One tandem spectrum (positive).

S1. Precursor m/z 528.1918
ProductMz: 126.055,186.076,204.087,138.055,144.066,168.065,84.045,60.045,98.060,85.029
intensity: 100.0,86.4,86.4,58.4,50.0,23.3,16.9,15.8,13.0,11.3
Ion formula C20H34NO15+; adduct and structure open. RT = 0.2 min.
Peaks: 60.045 = C2H6NO+; 84.045 = C4H6NO+; 85.029 = C4H5O2+; 98.060 = C5H8NO+; 126.055 = C6H8NO2+; 138.055 = C7H8NO2+; 144.066 = C6H10NO3+; 168.065 = C8H10NO3+; 186.076 = C8H12NO4+; 204.087 = C8H14NO5+

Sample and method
Organism: Mus musculus
MS platform: Q Exactive
Study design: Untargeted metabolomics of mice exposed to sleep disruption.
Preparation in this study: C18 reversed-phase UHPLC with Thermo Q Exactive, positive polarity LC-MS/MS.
Treatment: sleep disruption (group not specified)
Strain: C57BL/6N
Method: C18 reversed-phase UHPLC, positive mode, Q Exactive
Project: ONR MouseStudy
Keywords: Sleep disruption
